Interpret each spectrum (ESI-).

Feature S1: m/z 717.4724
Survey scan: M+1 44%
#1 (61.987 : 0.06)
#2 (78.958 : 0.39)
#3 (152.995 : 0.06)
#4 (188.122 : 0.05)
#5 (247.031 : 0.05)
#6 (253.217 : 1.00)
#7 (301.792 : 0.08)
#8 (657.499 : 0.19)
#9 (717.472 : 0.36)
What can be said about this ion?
PG 16:1_16:1, C38H71O10P, [M-H]-; phosphatidylglycerol (or its isomer BMP) by its class-specific fragments. tR 239 s. CE 40.
Fragment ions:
  152.995 C3H6O5P-
  253.217 C16H29O2-
  717.472 precursor

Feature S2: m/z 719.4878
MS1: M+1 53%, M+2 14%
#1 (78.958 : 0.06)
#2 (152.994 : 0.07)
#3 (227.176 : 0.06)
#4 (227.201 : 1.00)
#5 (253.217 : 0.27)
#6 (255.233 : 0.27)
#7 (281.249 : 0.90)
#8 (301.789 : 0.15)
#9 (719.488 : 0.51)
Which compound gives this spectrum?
phosphatidylglycerol (or its isomer BMP); PG 14:0_18:1; C38H73O10P; [M-H]-. tR 241 s. CE 40.
Fragment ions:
  227.201 C14H27O2-
  253.217 C16H29O2-
  255.233 C16H31O2-
  281.249 C18H33O2-
  719.488 precursor

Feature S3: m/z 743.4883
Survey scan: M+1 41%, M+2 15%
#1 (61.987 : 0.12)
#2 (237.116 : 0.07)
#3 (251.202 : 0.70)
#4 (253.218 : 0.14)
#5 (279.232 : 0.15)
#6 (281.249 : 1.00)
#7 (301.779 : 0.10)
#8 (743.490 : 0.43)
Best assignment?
Ion formula C40H72O10P-; adduct and structure open. Class: Glycerophospholipids. Confidence 0.92. tR 242 s. CE 40.
Fragment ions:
  251.202 C16H27O2-
  253.218 C16H29O2-
  279.232 C18H31O2-
  281.249 C18H33O2-
  743.490 precursor

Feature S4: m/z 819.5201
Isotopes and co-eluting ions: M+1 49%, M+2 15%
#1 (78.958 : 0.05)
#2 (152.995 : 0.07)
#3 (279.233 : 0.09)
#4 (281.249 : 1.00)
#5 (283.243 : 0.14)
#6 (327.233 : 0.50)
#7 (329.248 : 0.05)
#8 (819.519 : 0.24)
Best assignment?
PG 18:1_22:6, C46H77O10P, [M-H]-; phosphatidylglycerol (or its isomer BMP) by its class-specific fragments. Double-bond positions are not determined. tR 243 s. CE 40.
Fragment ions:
  152.995 C3H6O5P-
  279.233 C18H31O2-
  281.249 C18H33O2-
  283.243 C21H31-
  327.233 C22H31O2-
  329.248 C22H33O2-
  819.519 precursor

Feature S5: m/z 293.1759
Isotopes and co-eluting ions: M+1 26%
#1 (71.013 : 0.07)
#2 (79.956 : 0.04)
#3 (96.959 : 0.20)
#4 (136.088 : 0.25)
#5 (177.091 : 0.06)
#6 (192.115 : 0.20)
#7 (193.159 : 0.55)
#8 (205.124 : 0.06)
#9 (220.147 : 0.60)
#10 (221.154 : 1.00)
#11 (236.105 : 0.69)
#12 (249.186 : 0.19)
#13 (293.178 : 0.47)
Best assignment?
Precursor ion composition C17H25O4-; no structure assigned. tR 243 s. CE 40.
Fragment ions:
  192.115 C12H16O2-•
  193.159 C13H21O- (C4H4O3 lost)
  205.124 C13H17O2- (C4H8O2 lost)
  220.147 C14H20O2-•
  221.154 C14H21O2- (C3H4O2 lost)
  236.105 C13H16O4-•
  249.186 C16H25O2- (CO2 lost)
  293.178 precursor

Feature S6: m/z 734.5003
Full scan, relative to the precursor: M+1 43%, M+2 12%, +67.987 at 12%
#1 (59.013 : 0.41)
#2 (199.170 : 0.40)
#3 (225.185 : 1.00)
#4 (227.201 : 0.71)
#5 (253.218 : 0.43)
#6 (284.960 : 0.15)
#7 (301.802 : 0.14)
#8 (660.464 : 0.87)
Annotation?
Level 3: PC 28:1 | C36H70NO8P | [M+CH3COO]-. tR 243 s. CE 40.
Fragment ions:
  199.170 C12H23O2-
  225.185 C14H25O2-
  227.201 C14H27O2-
  253.218 C16H29O2-

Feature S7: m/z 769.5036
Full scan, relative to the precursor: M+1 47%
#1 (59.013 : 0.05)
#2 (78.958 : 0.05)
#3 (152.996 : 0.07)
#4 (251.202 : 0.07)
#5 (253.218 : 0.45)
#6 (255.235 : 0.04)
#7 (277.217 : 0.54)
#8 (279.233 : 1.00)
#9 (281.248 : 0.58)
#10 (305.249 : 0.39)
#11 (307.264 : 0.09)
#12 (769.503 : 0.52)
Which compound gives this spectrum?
Fragments are those of a phosphatidylglycerol (or its isomer BMP). Mass fits PG 36:4, C42H75O10P, as [M-H]-. Only the total of carbons and double bonds is known. tR 243 s. CE 40.
Fragment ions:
  78.958 O3P-
  152.996 C3H6O5P-
  251.202 C16H27O2-
  253.218 C16H29O2-
  277.217 C18H29O2-
  279.233 C18H31O2-
  281.248 C18H33O2-
  305.249 C20H33O2-
  307.264 C20H35O2-
  769.503 precursor

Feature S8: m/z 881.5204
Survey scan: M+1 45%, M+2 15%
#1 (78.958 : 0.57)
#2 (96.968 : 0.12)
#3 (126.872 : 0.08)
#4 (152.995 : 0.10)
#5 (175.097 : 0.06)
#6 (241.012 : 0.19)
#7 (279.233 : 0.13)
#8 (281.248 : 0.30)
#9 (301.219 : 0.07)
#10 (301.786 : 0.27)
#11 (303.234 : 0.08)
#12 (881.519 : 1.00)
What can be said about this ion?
phosphatidylinositol; PI 18:2_20:4; C47H79O13P; [M-H]-. tR 244 s. CE 40.
Fragment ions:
  152.995 C3H6O5P-
  175.097 C8H15O4-
  241.012 C6H10O8P-
  279.233 C18H31O2-
  281.248 C18H33O2-
  881.519 precursor

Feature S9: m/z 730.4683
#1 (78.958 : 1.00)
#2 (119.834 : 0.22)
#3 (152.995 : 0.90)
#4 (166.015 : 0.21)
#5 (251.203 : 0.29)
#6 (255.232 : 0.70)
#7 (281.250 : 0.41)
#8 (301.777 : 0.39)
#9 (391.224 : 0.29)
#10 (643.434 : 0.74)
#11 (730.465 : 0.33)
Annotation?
Level 3: PS 16:0_16:2 | C38H70NO10P | [M-H]-. tR 244 s. CE 40.
Fragment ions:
  166.015 C7H4NO4-
  255.232 C16H31O2-
  391.224 C19H36O6P-
  643.434 C35H64O8P- (C3H5NO2 lost)
  730.465 precursor

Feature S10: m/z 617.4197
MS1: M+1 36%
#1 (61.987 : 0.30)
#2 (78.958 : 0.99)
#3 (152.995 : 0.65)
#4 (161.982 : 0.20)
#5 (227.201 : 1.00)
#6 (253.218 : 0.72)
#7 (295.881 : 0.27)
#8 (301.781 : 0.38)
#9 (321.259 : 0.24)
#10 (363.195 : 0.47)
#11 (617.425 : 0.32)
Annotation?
[M-H]- of PA 14:0_16:1, C33H63O8P (rule-based lipid annotation). tR 245 s. CE 40.
Fragment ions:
  78.958 O3P-
  152.995 C3H6O5P-
  227.201 C14H27O2-
  321.259 C24H33-
  617.425 precursor

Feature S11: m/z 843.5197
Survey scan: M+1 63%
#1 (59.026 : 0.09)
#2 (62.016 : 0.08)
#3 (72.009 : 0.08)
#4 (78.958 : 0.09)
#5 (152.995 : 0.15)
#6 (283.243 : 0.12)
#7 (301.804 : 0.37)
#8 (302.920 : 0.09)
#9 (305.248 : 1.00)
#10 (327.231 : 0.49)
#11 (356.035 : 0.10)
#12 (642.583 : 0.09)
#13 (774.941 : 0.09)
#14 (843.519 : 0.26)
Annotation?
Lipid: PG 20:3_22:6 (C48H77O10P, [M-H]-). tR 246 s. CE 40.
Fragment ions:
  283.243 C21H31-
  305.248 C20H33O2-
  327.231 C15H36O5P-
  843.519 precursor

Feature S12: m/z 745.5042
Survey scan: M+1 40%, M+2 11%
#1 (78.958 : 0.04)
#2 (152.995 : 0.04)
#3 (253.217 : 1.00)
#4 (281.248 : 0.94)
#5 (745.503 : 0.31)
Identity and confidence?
Fragments are those of a phosphatidylglycerol (or its isomer BMP). Mass fits PG 16:1_18:1, C40H75O10P, as [M-H]-. tR 246 s. CE 40.
Fragment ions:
  152.995 C3H6O5P-
  253.217 C16H29O2-
  281.248 C18H33O2-
  745.503 precursor

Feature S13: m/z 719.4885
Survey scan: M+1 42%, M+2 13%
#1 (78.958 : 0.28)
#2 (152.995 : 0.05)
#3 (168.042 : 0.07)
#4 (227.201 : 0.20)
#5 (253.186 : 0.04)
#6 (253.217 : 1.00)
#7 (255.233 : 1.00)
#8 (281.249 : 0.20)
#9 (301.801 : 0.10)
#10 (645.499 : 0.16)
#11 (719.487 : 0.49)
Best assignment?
PG 16:0_16:1, C38H73O10P, [M-H]-; phosphatidylglycerol (or its isomer BMP) by its class-specific fragments. Double-bond positions are not determined. tR 246 s. CE 40.
Fragment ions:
  152.995 C3H6O5P-
  227.201 C14H27O2-
  253.217 C16H29O2-
  255.233 C16H31O2-
  281.249 C18H33O2-
  719.487 precursor

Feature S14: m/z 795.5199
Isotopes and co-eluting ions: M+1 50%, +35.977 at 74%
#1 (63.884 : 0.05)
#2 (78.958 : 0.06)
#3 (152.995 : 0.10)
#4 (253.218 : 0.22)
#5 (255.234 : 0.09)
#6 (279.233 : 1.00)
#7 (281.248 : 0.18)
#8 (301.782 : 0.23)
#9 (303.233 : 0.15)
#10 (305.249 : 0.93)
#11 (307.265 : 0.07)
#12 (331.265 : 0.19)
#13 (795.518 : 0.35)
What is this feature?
Level 3: PG 18:2_20:3 | C44H77O10P | [M-H]-. tR 246 s. CE 40.
Fragment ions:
  78.958 O3P-
  152.995 C3H6O5P-
  253.218 C16H29O2-
  255.234 C16H31O2-
  279.233 C18H31O2-
  281.248 C18H33O2-
  303.233 C20H31O2-
  305.249 C20H33O2-
  331.265 C22H35O2-
  795.518 precursor

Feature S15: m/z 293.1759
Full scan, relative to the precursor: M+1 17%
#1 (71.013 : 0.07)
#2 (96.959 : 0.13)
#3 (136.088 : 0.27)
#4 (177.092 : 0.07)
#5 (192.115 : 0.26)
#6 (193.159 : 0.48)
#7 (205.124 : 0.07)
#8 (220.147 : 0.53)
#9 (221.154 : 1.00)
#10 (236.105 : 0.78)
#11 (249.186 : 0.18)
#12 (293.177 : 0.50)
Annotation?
Formula only (level 4): ion C17H25O4-; adduct uncertain. tR 247 s. CE 40.
Fragment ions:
  71.013 C3H3O2-
  136.088 C9H12O-•
  177.092 C11H13O2- (C6H12O2 lost)
  192.115 C12H16O2-•
  193.159 C13H21O- (C4H4O3 lost)
  205.124 C13H17O2- (C4H8O2 lost)
  220.147 C14H20O2-•
  221.154 C14H21O2- (C3H4O2 lost)
  236.105 C13H16O4-•
  249.186 C16H25O2- (CO2 lost)
  293.177 precursor

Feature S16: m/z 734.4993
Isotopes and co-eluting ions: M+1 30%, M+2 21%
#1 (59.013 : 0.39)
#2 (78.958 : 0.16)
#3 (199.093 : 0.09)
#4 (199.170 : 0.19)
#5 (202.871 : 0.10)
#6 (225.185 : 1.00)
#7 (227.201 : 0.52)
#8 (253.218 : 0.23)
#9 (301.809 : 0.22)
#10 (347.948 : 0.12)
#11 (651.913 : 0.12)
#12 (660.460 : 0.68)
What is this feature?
phosphatidylcholine; PC 28:1; C36H70NO8P; [M+CH3COO]-. tR 247 s. CE 40.
Fragment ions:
  199.170 C12H23O2-
  225.185 C14H25O2-
  227.201 C14H27O2-
  253.218 C16H29O2-
  660.460 C35H67NO8P- (C3H6O2 lost)

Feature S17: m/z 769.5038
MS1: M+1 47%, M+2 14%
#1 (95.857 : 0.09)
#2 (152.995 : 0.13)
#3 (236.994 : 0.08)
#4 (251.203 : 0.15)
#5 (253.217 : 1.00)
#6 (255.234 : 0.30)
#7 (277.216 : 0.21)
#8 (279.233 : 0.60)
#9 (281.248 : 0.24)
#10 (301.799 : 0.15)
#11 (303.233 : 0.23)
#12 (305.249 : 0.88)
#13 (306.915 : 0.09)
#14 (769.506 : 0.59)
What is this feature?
Fragments are those of a phosphatidylglycerol (or its isomer BMP). Mass fits PG 36:4, C42H75O10P, as [M-H]-. tR 248 s. CE 40.
Fragment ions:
  152.995 C3H6O5P-
  253.217 C16H29O2-
  277.216 C18H29O2-
  279.233 C18H31O2-
  281.248 C18H33O2-
  303.233 C20H31O2-
  305.249 C20H33O2-
  769.506 precursor

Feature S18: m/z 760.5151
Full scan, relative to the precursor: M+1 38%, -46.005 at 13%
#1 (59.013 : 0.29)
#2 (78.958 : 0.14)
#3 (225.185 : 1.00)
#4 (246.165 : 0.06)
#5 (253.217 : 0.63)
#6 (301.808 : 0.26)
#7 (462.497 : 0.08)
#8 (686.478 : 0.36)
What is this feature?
Level 3: PC 14:1_16:1 | C38H72NO8P | [M+CH3COO]-. tR 248 s. CE 40.
Fragment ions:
  59.013 C2H3O2-
  225.185 C14H25O2-
  253.217 C16H29O2-
  686.478 C37H69NO8P- (C3H6O2 lost)

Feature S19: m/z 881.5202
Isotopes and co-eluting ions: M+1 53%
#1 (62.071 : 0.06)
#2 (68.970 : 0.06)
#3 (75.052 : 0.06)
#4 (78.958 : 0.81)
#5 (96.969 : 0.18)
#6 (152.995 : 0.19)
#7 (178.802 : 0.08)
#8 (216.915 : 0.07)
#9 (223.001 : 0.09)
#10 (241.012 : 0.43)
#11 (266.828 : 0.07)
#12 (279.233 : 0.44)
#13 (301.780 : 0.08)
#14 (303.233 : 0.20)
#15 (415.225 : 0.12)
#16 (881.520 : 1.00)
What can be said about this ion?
phosphatidylinositol; PI 18:2_20:4; C47H79O13P; [M-H]-. tR 248 s. CE 40.
Fragment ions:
  96.969 H2O4P-
  152.995 C3H6O5P-
  223.001 C6H8O7P-
  241.012 C6H10O8P-
  279.233 C18H31O2-
  303.233 C20H31O2-
  415.225 C21H36O6P-
  881.520 precursor

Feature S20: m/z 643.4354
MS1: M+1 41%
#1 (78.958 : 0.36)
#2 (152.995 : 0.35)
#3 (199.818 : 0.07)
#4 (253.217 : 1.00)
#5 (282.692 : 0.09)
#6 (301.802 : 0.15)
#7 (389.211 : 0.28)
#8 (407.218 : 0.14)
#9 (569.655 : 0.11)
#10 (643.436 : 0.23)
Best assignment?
phosphatidic acid; PA 16:1_16:1; C35H65O8P; [M-H]-. tR 250 s. CE 40.
Fragment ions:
  78.958 O3P-
  152.995 C3H6O5P-
  253.217 C16H29O2-
  643.436 precursor

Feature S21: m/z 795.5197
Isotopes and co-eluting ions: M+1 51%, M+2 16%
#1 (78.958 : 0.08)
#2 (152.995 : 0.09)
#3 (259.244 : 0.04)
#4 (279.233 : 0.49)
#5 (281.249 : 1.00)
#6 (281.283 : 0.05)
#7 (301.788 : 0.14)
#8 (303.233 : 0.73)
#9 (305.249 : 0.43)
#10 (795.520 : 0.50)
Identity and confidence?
phosphatidylglycerol (or its isomer BMP); PG 38:5; C44H77O10P; [M-H]-. tR 251 s. CE 40.
Fragment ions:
  78.958 O3P-
  152.995 C3H6O5P-
  279.233 C18H31O2-
  281.249 C18H33O2-
  303.233 C20H31O2-
  305.249 C20H33O2-
  795.520 precursor

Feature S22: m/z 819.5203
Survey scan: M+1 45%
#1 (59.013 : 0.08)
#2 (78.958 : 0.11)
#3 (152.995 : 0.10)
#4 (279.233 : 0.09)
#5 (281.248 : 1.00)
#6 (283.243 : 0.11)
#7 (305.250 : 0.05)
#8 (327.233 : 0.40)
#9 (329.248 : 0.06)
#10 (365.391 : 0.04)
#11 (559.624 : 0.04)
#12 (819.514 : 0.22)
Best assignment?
PG 18:1_22:6, C46H77O10P, [M-H]-; phosphatidylglycerol (or its isomer BMP) by its class-specific fragments. tR 251 s. CE 40.
Fragment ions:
  152.995 C3H6O5P-
  279.233 C18H31O2-
  281.248 C18H33O2-
  283.243 C21H31-
  327.233 C22H31O2-
  329.248 C22H33O2-
  819.514 precursor

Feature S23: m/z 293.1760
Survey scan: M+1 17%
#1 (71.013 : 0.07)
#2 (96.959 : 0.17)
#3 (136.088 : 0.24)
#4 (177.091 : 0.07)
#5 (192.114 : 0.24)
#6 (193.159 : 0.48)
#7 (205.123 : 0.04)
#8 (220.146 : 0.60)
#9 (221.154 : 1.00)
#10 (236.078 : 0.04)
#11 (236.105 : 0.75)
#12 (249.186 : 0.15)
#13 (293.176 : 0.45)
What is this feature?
Level 4: C17H25O4-. tR 252 s. CE 40.
Fragment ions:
  136.088 C9H12O-•
  177.091 C11H13O2- (C6H12O2 lost)
  192.114 C12H16O2-•
  193.159 C13H21O- (C4H4O3 lost)
  205.123 C13H17O2- (C4H8O2 lost)
  220.146 C14H20O2-•
  221.154 C14H21O2- (C3H4O2 lost)
  236.105 C13H16O4-•
  249.186 C16H25O2- (CO2 lost)
  293.176 precursor

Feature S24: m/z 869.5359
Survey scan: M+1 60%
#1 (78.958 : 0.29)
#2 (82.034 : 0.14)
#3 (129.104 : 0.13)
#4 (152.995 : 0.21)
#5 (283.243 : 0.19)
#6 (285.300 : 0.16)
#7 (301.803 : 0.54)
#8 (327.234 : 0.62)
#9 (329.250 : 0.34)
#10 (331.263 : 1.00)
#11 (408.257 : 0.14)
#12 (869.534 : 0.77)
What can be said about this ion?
Lipid: PG 44:10 (C50H79O10P, [M-H]-). tR 252 s. CE 40.
Fragment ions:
  78.958 O3P-
  152.995 C3H6O5P-
  283.243 C21H31-
  331.263 C22H35O2-
  869.534 precursor

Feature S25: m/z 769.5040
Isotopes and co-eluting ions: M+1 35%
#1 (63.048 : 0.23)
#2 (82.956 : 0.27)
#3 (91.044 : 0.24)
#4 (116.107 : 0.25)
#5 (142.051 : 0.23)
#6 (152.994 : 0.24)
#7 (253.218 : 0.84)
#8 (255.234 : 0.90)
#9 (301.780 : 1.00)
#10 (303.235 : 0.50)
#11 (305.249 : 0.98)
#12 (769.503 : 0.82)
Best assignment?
Level 3: PG 16:1_20:3 | C42H75O10P | [M-H]-. tR 253 s. CE 40.

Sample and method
Source: Homo sapiens
Mass spectrometer: Thermo Q Exactive HF hybrid Orbitrap
This injection: time: 4 days; material: A549 cells; strain: A549; treatment: mock infection (DMEM only)
Dataset: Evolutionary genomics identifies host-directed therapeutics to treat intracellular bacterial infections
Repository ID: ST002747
